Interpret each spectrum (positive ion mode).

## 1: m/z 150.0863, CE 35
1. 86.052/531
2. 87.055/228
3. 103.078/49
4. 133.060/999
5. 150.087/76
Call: No annotation. It comes off at 7.5 min.

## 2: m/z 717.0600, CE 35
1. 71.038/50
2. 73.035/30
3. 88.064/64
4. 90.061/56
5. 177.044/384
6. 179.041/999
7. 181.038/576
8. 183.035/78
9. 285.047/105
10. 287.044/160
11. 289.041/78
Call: No annotation. It comes off at 6.8 min.

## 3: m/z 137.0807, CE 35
1. 71.050/999 C4H7O+ (CH6O3 lost)
2. 83.050/334 C5H7O+ (3 H2O lost)
3. 89.060/88 C4H9O2+ (CH4O2 lost)
4. 101.060/127 C5H9O2+ (2 H2O lost)
5. 119.070/361 C5H11O3+ (H2O lost)
6. 137.081/34 C5H13O4+ (precursor)
Call: The ion is C5H13O4+. Likely class: Organooxygen compounds. (p = 1.00). It comes off at 4.2 min.

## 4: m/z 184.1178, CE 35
1. 57.034/257 C3H5O+
2. 75.045/999 C3H7O2+
3. 87.045/115 C4H7O2+ (C2H11NO3 lost)
4. 93.055/371 C3H9O3+ (C3H9NO2 lost)
5. 101.060/96 C5H9O2+ (CH9NO3 lost)
6. 119.071/343 C5H11O3+ (CH7NO2 lost)
7. 131.070/249 C6H11O3+ (2 H2O + NH3 lost)
8. 149.081/189 C6H13O4+ (H2O + NH3 lost)
9. 167.091/539 C6H15O5+ (NH3 lost)
Call: Ion C6H18NO5+, likely [M+NH4]+ of C6H14O5; structure open. Likely class: Glycerolipids. (p = 1.00). It comes off at 4.2 min.
Candidates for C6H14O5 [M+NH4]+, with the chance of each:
Diglycerol, OCC(O)COCC(O)CO (0.48)
other (0.52)

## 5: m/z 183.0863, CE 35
1. 57.034/64 C3H5O+
2. 61.029/107 C2H5O2+
3. 69.034/999 C4H5O+
4. 71.050/71 C4H7O+
5. 73.029/52 C3H5O2+
6. 81.034/101 C5H5O+
7. 83.050/429 C5H7O+
8. 85.029/328 C4H5O2+ (C2H10O4 lost)
9. 87.045/131 C4H7O2+ (C2H8O4 lost)
10. 91.040/53 C3H7O3+ (C3H8O3 lost)
11. 99.045/198 C5H7O2+ (CH8O4 lost)
12. 103.040/148 C4H7O3+ (C2H8O3 lost)
13. 111.044/361 C6H7O2+ (H8O4 lost)
14. 117.055/33 C5H9O3+ (CH6O3 lost)
15. 126.022/129
16. 129.055/286 C6H9O3+ (3 H2O lost)
17. 147.065/74 C6H11O4+ (2 H2O lost)
18. 155.046/99
Call: [M+H]+ of C6H14O6. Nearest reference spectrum Mannitol, OCC(O)C(O)C(O)C(O)CO; the fit is partial, so an isomer is as likely. Compound class: Organooxygen compounds. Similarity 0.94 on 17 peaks. It comes off at 6.8 min.

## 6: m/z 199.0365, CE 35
1. 71.050/254 C4H7O+
2. 74.097/39
3. 83.050/322 C5H7O+
4. 98.985/999 H4O4P+
5. 101.060/51 C5H9O2+ (H3PO4 lost)
6. 116.995/66 H6O5P+ (C5H6O lost)
7. 151.016/109 C4H8O4P+ (CH4O2 lost)
8. 199.037/403 C5H12O6P+ (precursor)
Call: Ion C5H12O6P+, likely [M+H]+ of C5H11O6P; structure open. (p = 0.74). It comes off at 6.8 min.
Candidates, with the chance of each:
2-C-Methylerythritol 4-phosphate, CC(O)(CO)C(O)COP(=O)(O)O as [M+H-H2O]+ (0.06)
CC1(CO)OP(=O)(O)OCC1O as [M+H]+ (0.05)
O=P1(O)OCC(CO)(CO)CO1 as [M+H]+ (0.04)
O=P(O)(O)OCC1(CO)COC1 as [M+H]+ (in silico) (0.03)
other (0.82)

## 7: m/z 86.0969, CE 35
1. 56.050/30
2. 57.058/115
3. 58.066/55 C3H8N+ (C2H4 lost)
4. 67.055/29
5. 69.071/762 C5H9+ (NH3 lost)
6. 86.097/999 C5H12N+ (precursor)
Call: The ion is C5H12N+. Possibly formed in the source. (p = 1.00). It comes off at 4.7 min.

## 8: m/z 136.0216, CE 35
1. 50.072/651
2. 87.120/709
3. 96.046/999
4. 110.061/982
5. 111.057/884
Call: No confident match or formula. It comes off at 8.6 min.

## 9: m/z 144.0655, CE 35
1. 70.066/42 C4H8N+ (C2H2O3 lost)
2. 98.061/999 C5H8NO+ (CH2O2 lost)
3. 144.066/532 C6H10NO3+ (precursor)
Call: The ion is C6H10NO3+. (p = 1.00). It comes off at 8.2 min.
Candidates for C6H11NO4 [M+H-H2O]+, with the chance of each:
Aminoadipate, NC(CCCC(=O)O)C(=O)O (0.30)
other (0.70)

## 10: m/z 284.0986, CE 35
1. 71.014/45 C3H3O2+
2. 103.039/39
3. 136.062/999 C5H6N5+
4. 152.057/52 C5H6N5O+
5. 173.179/30
6. 266.087/58 C10H12N5O4+ (H2O lost)
Call: Ion C10H14N5O5+, likely [M+H]+ of C10H13N5O5; structure open. Likely class: Purine nucleosides. (p = 0.98). It comes off at 5.1 min.

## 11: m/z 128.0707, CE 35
1. 84.045/999 C4H6NO+ (C2H4O lost)
2. 84.081/96 C5H10N+ (CO2 lost)
3. 85.029/98 C4H5O2+ (C2H5N lost)
4. 85.085/47
5. 101.060/85 C5H9O2+ (HCN lost)
6. 112.076/60
Call: The ion is C6H10NO2+. (p = 0.99). It comes off at 4.4 min.

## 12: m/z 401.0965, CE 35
1. 71.050/292 C4H7O+
2. 82.990/68 H4O3P+
3. 83.050/176 C5H7O+
4. 89.060/91 C4H9O2+
5. 101.060/559 C5H9O2+
6. 119.071/999 C5H11O3+
7. 137.081/217 C5H13O4+
8. 165.031/69 C5H10O4P+
9. 201.052/597 C5H14O6P+
Call: The ion is C10H27O12P2+. (p = 0.91). It comes off at 5.6 min.

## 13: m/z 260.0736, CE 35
1. 84.082/74 C5H10N+
2. 126.078/47
3. 131.910/19
4. 140.032/66 C4H7NNaO3+
5. 143.032/43 C4H8NaO4+
6. 147.133/24
7. 155.185/20
8. 242.064/222 C8H13NNaO6+ (H2O lost)
9. 260.075/999 C8H15NNaO7+ (precursor)
Call: Ion C8H15NNaO7+, likely [M+Na]+ of C8H15NO7; structure open. (p = 0.98). It comes off at 6.4 min.
Candidates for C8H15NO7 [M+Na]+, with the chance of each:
N-glycolyl-mannosamine, O=CC(NC(=O)CO)C(O)C(O)C(O)CO (0.06)
O=C(CO)NC1C(O)OC(CO)C(O)C1O (0.05)
O=CC(NCC(=O)O)C(O)C(O)C(O)CO (0.05)
N-acetyl-glucosaminic acid, CC(=O)NC(C(=O)O)C(O)C(O)C(O)CO (0.04)
other (0.80)

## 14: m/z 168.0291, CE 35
1. 94.029/40 C5H4NO+ (C2H2O3 lost)
2. 96.045/40
3. 124.039/152
4. 140.034/837 C6H6NO3+ (CO lost)
5. 150.018/103 C7H4NO3+ (H2O lost)
6. 168.029/999 C7H6NO4+ (precursor)
Call: Formula C7H5NO4, ion [M+H]+. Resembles 2,6-Pyridinedicarboxylic acid (O=C(O)c1cccc(C(=O)O)n1) but not peak for peak; possibly an isomer. (Organoheterocyclic compounds / Pyridines and derivatives). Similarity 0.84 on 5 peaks. It comes off at 8.5 min.

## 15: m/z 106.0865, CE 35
1. 70.066/571 C4H8N+ (2 H2O lost)
2. 88.076/999 C4H10NO+ (H2O lost)
3. 106.087/912 C4H12NO2+ (precursor)
Call: [M+H]+ of C4H11NO2: Diethanolamine, OCCNCCO. Likely class: Organonitrogen compounds. (p = 0.95). It comes off at 7.3 min.
Candidates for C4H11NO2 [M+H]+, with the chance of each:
Diethanolamine, OCCNCCO (0.95)
other (0.05)

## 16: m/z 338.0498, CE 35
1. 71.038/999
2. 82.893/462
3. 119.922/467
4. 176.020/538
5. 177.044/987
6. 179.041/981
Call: Unassigned. It comes off at 6.9 min.

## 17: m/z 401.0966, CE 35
1. 71.050/309 C4H7O+
2. 82.990/69 H4O3P+
3. 83.050/177 C5H7O+
4. 89.060/85 C4H9O2+
5. 101.060/547 C5H9O2+
6. 119.070/999 C5H11O3+
7. 137.081/196 C5H13O4+
8. 165.031/56 C5H10O4P+
9. 201.052/576 C5H14O6P+
Call: The ion is C10H27O12P2+. (p = 0.91). It comes off at 5.2 min.

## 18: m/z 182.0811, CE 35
1. 63.921/93
2. 85.029/228 C4H5O2+ (C5H7NO lost)
3. 86.032/218
4. 87.036/355
5. 99.036/170
6. 100.113/168
7. 114.039/123
8. 117.992/125
9. 129.047/207
10. 136.076/499 C8H10NO+ (CH2O2 lost)
11. 141.030/212
12. 147.057/150
13. 154.050/999 C7H8NO3+ (C2H4 lost)
14. 165.055/157 C9H9O3+ (NH3 lost)
Call: Ion C9H12NO3+, likely [M+H]+ of C9H11NO3; structure open. (p = 0.91). It comes off at 7.2 min.
Candidates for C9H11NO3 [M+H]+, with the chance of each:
Tyrosine, NC(Cc1ccc(O)cc1)C(=O)O (0.24)
other (0.76)

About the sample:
Organism or sample type: Mus musculus
Instrument: Thermo Q Exactive Orbitrap
Treatment: 13C-glucose infusion of dam for 3 hours
Genotype: Akita diabetic dam
Time: embryonic day 10
Material: fetal heart
Health: diabetic pregnancy (hyperglycemic)
Run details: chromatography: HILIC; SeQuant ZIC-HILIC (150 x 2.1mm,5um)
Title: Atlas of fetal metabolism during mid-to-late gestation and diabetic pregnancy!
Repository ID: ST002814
